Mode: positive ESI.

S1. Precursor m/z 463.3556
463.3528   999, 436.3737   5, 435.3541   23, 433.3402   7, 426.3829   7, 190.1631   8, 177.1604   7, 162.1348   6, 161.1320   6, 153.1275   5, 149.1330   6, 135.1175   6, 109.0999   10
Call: Composition C30H48NaO2+; not identified further. Another ion of the same compound would help confirm this. Observed at 776 s.
Fragment ions: 463.3528 C30H48NaO2+ (precursor); 435.3541 C29H48NaO+ (CO lost); 433.3402 C29H46NaO+ (CH2O lost); 161.1320 C12H17+; 153.1275 C10H17O+; 149.1330 C11H17+; 135.1175 C10H15+

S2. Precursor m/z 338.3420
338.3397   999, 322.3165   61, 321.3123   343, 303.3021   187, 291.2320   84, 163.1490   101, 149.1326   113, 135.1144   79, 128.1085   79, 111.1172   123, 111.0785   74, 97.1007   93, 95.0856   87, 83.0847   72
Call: Ion C22H44NO+, likely [M+H]+ of C22H43NO; structure open. Class: Fatty Acyls. Observed at 776 s.
Fragment ions: 338.3397 C22H44NO+ (precursor); 321.3123 C22H41O+ (NH3 lost); 303.3021 C22H39+ (H2O + NH3 lost); 163.1490 C12H19+; 149.1326 C11H17+; 128.1085 C7H14NO+; 111.1172 C8H15+; 111.0785 C7H11O+; 97.1007 C7H13+; 95.0856 C7H11+; 83.0847 C6H11+

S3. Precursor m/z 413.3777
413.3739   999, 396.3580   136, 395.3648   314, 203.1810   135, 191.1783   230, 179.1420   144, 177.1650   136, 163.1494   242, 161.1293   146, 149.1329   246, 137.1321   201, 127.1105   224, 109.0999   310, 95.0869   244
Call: Composition C29H49O+; not identified further. Observed at 782 s.
Fragment ions: 413.3739 C29H49O+ (precursor); 395.3648 C29H47+ (H2O lost); 203.1810 C15H23+; 191.1783 C14H23+; 179.1420 C12H19O+; 177.1650 C13H21+; 163.1494 C12H19+; 149.1329 C11H17+; 137.1321 C10H17+; 127.1105 C8H15O+; 109.0999 C8H13+; 95.0869 C7H11+

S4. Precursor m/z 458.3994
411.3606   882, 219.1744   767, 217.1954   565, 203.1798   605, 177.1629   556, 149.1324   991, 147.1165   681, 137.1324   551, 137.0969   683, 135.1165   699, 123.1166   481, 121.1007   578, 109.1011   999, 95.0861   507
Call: Composition C30H52NO2+; not identified further. Observed at 789 s.
Fragment ions: 411.3606 C29H47O+ (CH5NO lost); 219.1744 C15H23O+; 217.1954 C16H25+; 203.1798 C15H23+; 177.1629 C13H21+; 149.1324 C11H17+; 147.1165 C11H15+; 137.1324 C10H17+; 137.0969 C9H13O+; 135.1165 C10H15+; 123.1166 C9H15+; 121.1007 C9H13+; 109.1011 C8H13+; 95.0861 C7H11+

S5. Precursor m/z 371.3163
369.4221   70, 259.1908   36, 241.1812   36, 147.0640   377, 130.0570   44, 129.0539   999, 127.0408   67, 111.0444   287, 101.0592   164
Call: [M+H]+ of C22H42O4. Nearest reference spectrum Di(2-ethylhexyl) adipate, CCCCC(CC)COC(=O)CCCCC(=O)OCC(CC)CCCC; the fit is partial, so an isomer is as likely. (Fatty Acyls). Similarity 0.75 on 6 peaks. Observed at 797 s.
Fragment ions: 259.1908 C14H27O4+; 241.1812 C14H25O3+; 147.0640 C6H11O4+; 129.0539 C6H9O3+; 111.0444 C6H7O2+; 101.0592 C5H9O2+

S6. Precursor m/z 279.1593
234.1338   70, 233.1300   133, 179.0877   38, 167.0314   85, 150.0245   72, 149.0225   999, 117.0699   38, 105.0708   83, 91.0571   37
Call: Ion C16H23O4+, likely [M+H]+ of C16H22O4; structure open. Observed at 801 s.
Fragment ions: 167.0314 C8H7O4+; 149.0225 C8H5O3+; 105.0708 C8H9+
Possible structures for C16H22O4 [M+H]+ (probability): Dibutyl phthalate, CCCCOC(=O)c1ccccc1C(=O)OCCCC (11%); Diisobutyl phthalate, CC(C)COC(=O)c1ccccc1C(=O)OCC(C)C (4%); Octyl hydrogen phthalate, CCCCCCCCOC(=O)c1ccccc1C(=O)O (4%); none of these (81%)

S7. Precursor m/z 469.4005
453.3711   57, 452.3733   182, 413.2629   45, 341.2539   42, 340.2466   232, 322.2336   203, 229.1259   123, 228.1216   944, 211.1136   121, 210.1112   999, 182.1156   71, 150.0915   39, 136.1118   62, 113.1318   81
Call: Best ion formula, uncertain: C27H53N2O4+. Observed at 803 s.
Fragment ions: 453.3711 C26H49N2O4+ (CH4 lost); 452.3733 C27H50NO4+ (NH3 lost); 340.2466 C19H34NO4+; 228.1216 C11H18NO4+; 210.1112 C11H16NO3+; 182.1156 C10H16NO2+; 136.1118 C9H14N+; 113.1318 C8H17+

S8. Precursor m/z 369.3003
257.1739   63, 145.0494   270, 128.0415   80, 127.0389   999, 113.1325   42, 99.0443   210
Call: Ion C22H41O4+, likely [M+H]+ of C22H40O4; structure open. Class: Fatty Acyls. Observed at 804 s.
Fragment ions: 257.1739 C14H25O4+; 145.0494 C6H9O4+; 127.0389 C6H7O3+; 113.1325 C8H17+; 99.0443 C5H7O2+

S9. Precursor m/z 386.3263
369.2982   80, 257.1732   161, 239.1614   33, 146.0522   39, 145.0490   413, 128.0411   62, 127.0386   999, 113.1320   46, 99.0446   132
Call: Ion C22H44NO4+, likely [M+NH4]+ of C22H40O4; structure open. Class: Fatty Acyls. Observed at 805 s.
Fragment ions: 369.2982 C22H41O4+ (NH3 lost); 257.1732 C14H25O4+; 145.0490 C6H9O4+; 127.0386 C6H7O3+; 113.1320 C8H17+; 99.0446 C5H7O2+

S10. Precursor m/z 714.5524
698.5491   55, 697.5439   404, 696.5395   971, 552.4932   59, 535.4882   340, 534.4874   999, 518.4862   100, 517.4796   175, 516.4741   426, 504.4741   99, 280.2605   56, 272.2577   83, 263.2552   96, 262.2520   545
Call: Ion C40H76NO9+, likely [M+H]+ of C40H75NO9; structure open. Observed at 827 s.
Fragment ions: 696.5395 C40H74NO8+ (H2O lost); 552.4932 C34H66NO4+; 534.4874 C34H64NO3+; 518.4862 C34H64NO2+; 516.4741 C34H62NO2+; 504.4741 C33H62NO2+; 280.2605 C18H34NO+; 272.2577 C16H34NO2+; 262.2520 C18H32N+

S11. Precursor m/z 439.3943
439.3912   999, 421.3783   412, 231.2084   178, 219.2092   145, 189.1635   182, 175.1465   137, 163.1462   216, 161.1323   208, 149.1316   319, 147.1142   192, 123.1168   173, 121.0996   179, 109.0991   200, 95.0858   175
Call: Composition C31H51O+; not identified further. Class: Prenol lipids. Observed at 864 s.
Fragment ions: 439.3912 C31H51O+ (precursor); 421.3783 C31H49+ (H2O lost); 231.2084 C17H27+; 219.2092 C16H27+; 189.1635 C14H21+; 175.1465 C13H19+; 163.1462 C12H19+; 161.1323 C12H17+; 149.1316 C11H17+; 123.1168 C9H15+; 121.0996 C9H13+; 109.0991 C8H13+; 95.0858 C7H11+

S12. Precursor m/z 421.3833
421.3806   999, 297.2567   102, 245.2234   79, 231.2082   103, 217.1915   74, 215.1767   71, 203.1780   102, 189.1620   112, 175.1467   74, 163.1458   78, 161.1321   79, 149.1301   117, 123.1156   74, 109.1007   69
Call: Composition C31H49+; not identified further. Observed at 866 s.
Fragment ions: 421.3806 C31H49+ (precursor); 297.2567 C22H33+; 245.2234 C18H29+; 231.2082 C17H27+; 215.1767 C16H23+; 203.1780 C15H23+; 189.1620 C14H21+; 175.1467 C13H19+; 163.1458 C12H19+; 161.1321 C12H17+; 149.1301 C11H17+; 123.1156 C9H15+; 109.1007 C8H13+

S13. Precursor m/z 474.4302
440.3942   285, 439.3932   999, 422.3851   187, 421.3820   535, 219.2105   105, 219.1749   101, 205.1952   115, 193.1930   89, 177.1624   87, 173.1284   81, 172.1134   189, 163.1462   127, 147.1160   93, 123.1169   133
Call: Ion C31H56NO2+, likely [M+NH4]+ of C31H52O2; structure open. Observed at 871 s.
Fragment ions: 439.3932 C31H51O+ (H2O + NH3 lost); 421.3820 C31H49+ (2 H2O + NH3 lost); 219.2105 C16H27+; 219.1749 C15H23O+; 205.1952 C15H25+; 193.1930 C14H25+; 177.1624 C13H21+; 172.1134 C12H14N+; 163.1462 C12H19+; 147.1160 C11H15+; 123.1169 C9H15+

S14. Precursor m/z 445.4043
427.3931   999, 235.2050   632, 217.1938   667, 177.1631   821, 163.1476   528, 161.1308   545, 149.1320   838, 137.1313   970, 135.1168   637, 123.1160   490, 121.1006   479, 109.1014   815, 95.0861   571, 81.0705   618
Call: Composition C30H53O2+; not identified further. Class: Prenol lipids. Observed at 885 s.
Fragment ions: 427.3931 C30H51O+ (H2O lost); 235.2050 C16H27O+; 217.1938 C16H25+; 177.1631 C13H21+; 163.1476 C12H19+; 161.1308 C12H17+; 149.1320 C11H17+; 137.1313 C10H17+; 135.1168 C10H15+; 123.1160 C9H15+; 121.1006 C9H13+; 109.1014 C8H13+; 95.0861 C7H11+; 81.0705 C6H9+

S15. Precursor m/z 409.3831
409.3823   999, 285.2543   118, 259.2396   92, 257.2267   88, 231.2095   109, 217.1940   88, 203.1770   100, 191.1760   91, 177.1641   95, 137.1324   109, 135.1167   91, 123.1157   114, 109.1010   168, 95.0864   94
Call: Composition C30H49+; not identified further. Observed at 886 s.
Fragment ions: 409.3823 C30H49+ (precursor); 285.2543 C21H33+; 259.2396 C19H31+; 257.2267 C19H29+; 231.2095 C17H27+; 217.1940 C16H25+; 203.1770 C15H23+; 177.1641 C13H21+; 137.1324 C10H17+; 135.1167 C10H15+; 123.1157 C9H15+; 109.1010 C8H13+; 95.0864 C7H11+

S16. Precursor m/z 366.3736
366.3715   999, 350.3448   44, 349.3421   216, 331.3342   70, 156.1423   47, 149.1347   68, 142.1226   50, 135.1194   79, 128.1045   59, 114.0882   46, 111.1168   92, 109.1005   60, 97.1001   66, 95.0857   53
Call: Ion C24H48NO+, likely [M+H]+ of C24H47NO; structure open. Class: Fatty Acyls. Observed at 887 s.
Fragment ions: 366.3715 C24H48NO+ (precursor); 349.3421 C24H45O+ (NH3 lost); 331.3342 C24H43+ (H2O + NH3 lost); 142.1226 C8H16NO+; 111.1168 C8H15+; 109.1005 C8H13+; 97.1001 C7H13+; 95.0857 C7H11+

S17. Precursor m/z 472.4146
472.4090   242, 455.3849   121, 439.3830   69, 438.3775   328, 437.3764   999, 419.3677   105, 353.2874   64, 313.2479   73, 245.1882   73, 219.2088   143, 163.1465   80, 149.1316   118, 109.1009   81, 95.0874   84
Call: Ion C31H54NO2+, likely [M+NH4]+ of C31H50O2; structure open. Class: Steroids and steroid derivatives. Observed at 898 s.
Fragment ions: 472.4090 C31H54NO2+ (precursor); 455.3849 C31H51O2+ (NH3 lost); 437.3764 C31H49O+ (H2O + NH3 lost); 419.3677 C31H47+ (2 H2O + NH3 lost); 245.1882 C17H25O+; 219.2088 C16H27+; 163.1465 C12H19+; 149.1316 C11H17+; 109.1009 C8H13+

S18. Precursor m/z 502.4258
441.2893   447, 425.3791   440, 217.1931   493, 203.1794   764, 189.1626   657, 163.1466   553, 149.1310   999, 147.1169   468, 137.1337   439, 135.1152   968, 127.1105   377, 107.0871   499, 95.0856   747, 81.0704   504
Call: Ion C32H56NO3+, likely [M+NH4]+ of C32H52O3; structure open. Observed at 912 s.
Fragment ions: 425.3791 C30H49O+ (C2H7NO2 lost); 217.1931 C16H25+; 203.1794 C15H23+; 189.1626 C14H21+; 163.1466 C12H19+; 149.1310 C11H17+; 147.1169 C11H15+; 137.1337 C10H17+; 135.1152 C10H15+; 127.1105 C8H15O+; 107.0871 C8H11+; 95.0856 C7H11+; 81.0704 C6H9+

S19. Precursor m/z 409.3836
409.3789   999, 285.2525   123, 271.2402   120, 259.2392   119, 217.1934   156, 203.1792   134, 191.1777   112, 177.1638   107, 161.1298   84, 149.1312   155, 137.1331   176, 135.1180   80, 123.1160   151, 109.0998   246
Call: Composition C30H49+; not identified further. Observed at 942 s.
Fragment ions: 409.3789 C30H49+ (precursor); 271.2402 C20H31+; 259.2392 C19H31+; 217.1934 C16H25+; 203.1792 C15H23+; 191.1777 C14H23+; 177.1638 C13H21+; 149.1312 C11H17+; 137.1331 C10H17+; 135.1180 C10H15+; 123.1160 C9H15+; 109.0998 C8H13+

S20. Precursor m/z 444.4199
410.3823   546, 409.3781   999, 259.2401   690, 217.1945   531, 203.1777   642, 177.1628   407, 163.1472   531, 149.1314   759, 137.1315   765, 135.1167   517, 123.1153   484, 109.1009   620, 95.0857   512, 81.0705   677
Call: Ion C30H54NO+, likely [M+NH4]+ of C30H50O; structure open. Observed at 950 s.
Fragment ions: 409.3781 C30H49+ (H2O + NH3 lost); 259.2401 C19H31+; 217.1945 C16H25+; 203.1777 C15H23+; 177.1628 C13H21+; 163.1472 C12H19+; 149.1314 C11H17+; 137.1315 C10H17+; 135.1167 C10H15+; 123.1153 C9H15+; 109.1009 C8H13+; 95.0857 C7H11+; 81.0705 C6H9+
Possible structures (probability): 2,3-Oxidosqualene, CC(C)=CCCC(C)=CCCC(C)=CCCC=C(C)CCC=C(C)CCC1OC1(C)C as [M+NH4]+ (18%); C=CC(C)(O)CCC=C(C)CCC=C(C)CCC=C(C)CCC=C(C)CCC=C(C)C as [M+NH4]+ (4%); 12-hydroxysqualene, CC(C)=CCCC(C)=CCCC(C)=CCC(O)C=C(C)CCC=C(C)CCC=C(C)C as [M+NH4]+ (3%); CC(C)=CCCC(C)(O)C1CCC2(C)C1CCC1C3(C)CCC(N)C(C)(C)C3CCC12C as [M+H]+ (3%); none of these (72%)

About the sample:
Species: Euphorbia peplus
Instrument: Maxis II q-TOF
Preparation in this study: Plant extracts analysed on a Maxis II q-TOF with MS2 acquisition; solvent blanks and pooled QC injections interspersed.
Data set: Various plant parts
Accession: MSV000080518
